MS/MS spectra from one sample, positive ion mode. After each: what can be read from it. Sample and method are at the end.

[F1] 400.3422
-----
398.397  4
398.368  3
341.265  4 <C20H37O4+ loss of C3H9N>
340.358  15
310.282  6
309.279  21 <C20H37O2+ loss of C3H9NO2>
283.267  11
188.927  3
184.073  4
151.008  3
146.993  3
144.102  3
143.084  4
134.994  3
133.069  4
132.101  4
124.998  5
114.982  3
106.065  4 <C7H8N+>
98.986  3
97.066  4
95.048  4 <C6H7O+>
88.074  6 <C4H10NO+>
86.096  5 <C5H12N+>
85.028  100 <C4H5O2+>
84.081  4
83.088  5
81.068  5
-----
Fragments are those of a acylcarnitine. Mass fits CAR 16:0, C23H45NO4, as [M+H]+. The spectrum gives chain length, not branching or attachment site. Retention time: 214 s.

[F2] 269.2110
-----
269.211  27 <C16H29O3+ precursor>
251.204  12
250.988  9
233.000  9
223.204  12 <C15H27O+ loss of CH2O2>
222.141  8
215.181  11
211.867  9
205.194  50 <C15H25+ loss of CH2O2 + H2O>
188.929  10
169.100  8
158.028  9
147.068  9
137.098  13
135.125  10
133.071  11
121.101  14 <C9H13+ loss of C7H16O3>
109.068  11
107.086  30 <C8H11+ loss of C8H18O3>
105.045  31
97.097  8
95.086  20 <C7H11+ loss of C9H18O3>
95.045  16
94.073  11
93.069  66 <C7H9+ loss of C9H20O3>
91.053  35 <C7H7+ loss of C9H22O3>
81.069  43 <C6H9+ loss of C10H20O3>
79.054  100 <C6H7+ loss of C10H22O3>
-----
Ion formula C16H29O3+; adduct and structure open. Retention time: 215 s.

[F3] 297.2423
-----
297.242  14 <C18H33O3+ precursor>
295.212  9
279.231  21 <C18H31O2+ loss of H2O>
251.240  33
251.044  8
239.238  8 <C16H31O+ loss of C2H2O2>
233.225  16 <C17H29+ loss of CH2O2 + H2O>
226.889  9
195.118  11
167.139  15
161.095  14 <C11H13O+ loss of C7H20O2>
160.901  9
149.131  9 <C11H17+ loss of C7H16O3>
135.117  20 <C10H15+ loss of C8H18O3>
123.078  8
109.065  11 <C7H9O+ loss of C11H24O2>
108.088  14
107.085  18 <C8H11+ loss of C10H22O3>
106.046  17
105.047  22
97.062  11
95.087  34 <C7H11+>
93.069  62 <C7H9+>
91.054  39 <C7H7+>
83.086  22 <C6H11+>
83.046  8
81.069  100 <C6H9+>
79.054  47 <C6H7+>
-----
Ion formula C18H33O3+; adduct and structure open. Retention time: 227 s.

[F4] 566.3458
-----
566.346  19 <C27H53NO9P+ precursor>
548.347  2
427.332  4
426.331  24
425.327  100 <C25H45O5+ loss of C2H8NO4P>
341.305  5 <C21H41O3+>
311.306  3
310.310  9 <C20H40NO+>
267.267  5 <C18H35O+>
184.073  20 <C5H15NO4P+>
159.065  10 <C7H11O4+>
155.012  3
133.064  2
124.999  8 <C2H6O4P+>
110.059  3
109.100  2
98.983  4 <H4O4P+>
97.100  4
95.086  9 <C7H11+>
95.049  4
89.061  3
86.096  7 <C5H12N+>
86.030  2
85.104  4
85.028  66 <C4H5O2+>
83.087  6 <C6H11+>
81.071  10 <C6H9+>
79.053  3
-----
Ion formula C27H53NO9P+; adduct and structure open. Likely class: Glycerophospholipids. Retention time: 232 s.

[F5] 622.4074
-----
622.408  5 <C31H61NO9P+ precursor>
620.443  5
619.439  15
185.077  5
184.073  100 <C5H15NO4P+>
125.000  26 <C2H6O4P+>
104.106  2
98.984  3
87.100  3
86.096  30 <C5H12N+>
-----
C31H61NO9P+; most likely C31H61NO9P as [M]+. No structure assigned. Retention time: 234 s.

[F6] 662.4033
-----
662.411  6
522.383  4
521.386  10 <C31H53O6+ loss of C2H8NO4P>
503.375  3
341.307  3
310.306  2
185.076  6
184.074  100
135.080  3
124.999  24 <C2H6O4P+>
117.071  3
104.107  4
98.985  5 <H4O4P+>
95.086  3
95.048  3
93.070  3
91.054  7 <C7H7+>
89.060  2
87.099  3
86.096  34 <C5H12N+>
81.070  4 <C6H9+>
81.033  9 <C5H5O+>
79.053  3
-----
Ion formula C33H61NO10P+; adduct and structure open. Retention time: 234 s.

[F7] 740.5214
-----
740.526  13 <C41H75NO8P+ precursor>
601.506  7
600.508  32
599.503  100 <C39H67O4+ loss of C2H8NO4P>
330.278  8 <C22H36NO+>
314.279  7
313.274  47 <C19H37O3+>
282.281  10 <C18H36NO+>
239.238  6 <C16H31O+>
203.181  9 <C15H23+>
184.074  34
147.117  8 <C11H15+>
133.099  7
131.088  6
119.085  20 <C9H11+>
117.071  6 <C9H9+>
109.101  14 <C8H13+>
105.070  24 <C8H9+>
98.059  6 <C5H8NO+>
97.100  6 <C7H13+>
95.085  37 <C7H11+>
93.070  22 <C7H9+>
91.054  32 <C7H7+>
86.099  8
85.101  15 <C6H13+>
83.086  7 <C6H11+>
81.069  38 <C6H9+>
79.055  23 <C6H7+>
-----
Ion formula C41H75NO8P+; adduct and structure open. Likely class: Glycerophospholipids. Retention time: 306 s.

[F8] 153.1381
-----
153.139  100 <C9H17N2+ precursor>
98.085  11
96.080  12 <C6H10N+ loss of C3H7N>
-----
Ion formula C9H17N2+; adduct and structure open. Retention time: 306 s.

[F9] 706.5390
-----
185.078  5
184.074  100
125.000  20 <C2H6O4P+>
104.108  2
86.097  22 <C5H12N+>
-----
[M+H]+ of PC 30:0, C38H76NO8P (rule-based lipid annotation). Sum composition; the individual chains are not resolved. Retention time: 309 s.

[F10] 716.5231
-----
716.523  16 <C39H75NO8P+ precursor>
713.551  13
577.510  13
576.508  51 <C33H71NO4P+ loss of C6H4O4>
575.502  100 <C37H67O4+ loss of C2H8NO4P>
338.270  4
337.283  5 <C18H42O3P+>
313.278  6
306.275  10
263.238  6 <C18H31O+>
239.240  8
184.073  66 <C5H15NO4P+>
161.134  4
133.103  4
119.088  6
109.102  24 <C8H13+>
107.084  4 <C8H11+>
105.067  10
97.100  5 <C7H13+>
97.063  4
95.086  33 <C7H11+>
91.052  5
86.096  14 <C5H12N+>
85.101  6 <C6H13+>
83.087  14 <C6H11+>
83.048  7 <C5H7O+>
81.070  35 <C6H9+>
79.052  6
-----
Formula only (level 4): ion C39H75NO8P+; adduct uncertain. Retention time: 312 s.

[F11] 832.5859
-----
832.586  3 <C48H83NO8P+ precursor>
185.076  5
184.074  100
125.000  16 <C2H6O4P+>
86.096  20 <C5H12N+>
-----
Fragments are those of a phosphatidylcholine. Mass fits PC 40:7, C48H82NO8P, as [M+H]+. Retention time: 314 s.

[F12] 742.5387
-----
742.541  12 <C41H77NO8P+ precursor>
603.523  7
602.522  47 <C35H73NO4P+ loss of C6H4O4>
601.521  100 <C39H69O4+ loss of C2H8NO4P>
600.515  7
599.508  10 <C39H67O4+ loss of C2H10NO4P>
339.291  9 <C21H39O3+>
308.295  8 <C20H38NO+>
306.280  14 <C20H36NO+>
265.251  7 <C18H33O+>
184.074  55 <C5H15NO4P+>
175.150  6 <C13H19+>
135.117  14 <C10H15+>
123.117  7 <C9H15+>
121.101  10 <C9H13+>
119.086  7 <C9H11+>
109.100  21 <C8H13+>
107.085  12 <C8H11+>
105.069  7 <C8H9+>
97.101  9 <C7H13+>
95.085  49 <C7H11+>
93.070  32 <C7H9+>
91.055  15 <C7H7+>
86.096  12 <C5H12N+>
85.102  6 <C6H13+>
83.085  23 <C6H11+>
81.070  55 <C6H9+>
79.055  28 <C6H7+>
-----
Ion formula C41H77NO8P+; adduct and structure open. Retention time: 316 s.

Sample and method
Instrument: maXis
Study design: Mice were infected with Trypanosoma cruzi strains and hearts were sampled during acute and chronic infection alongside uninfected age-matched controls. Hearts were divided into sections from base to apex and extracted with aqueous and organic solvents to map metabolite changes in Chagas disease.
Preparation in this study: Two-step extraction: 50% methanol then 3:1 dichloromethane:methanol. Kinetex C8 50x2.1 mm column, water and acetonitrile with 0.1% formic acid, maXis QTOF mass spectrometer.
This injection: run type: pooled QC
Data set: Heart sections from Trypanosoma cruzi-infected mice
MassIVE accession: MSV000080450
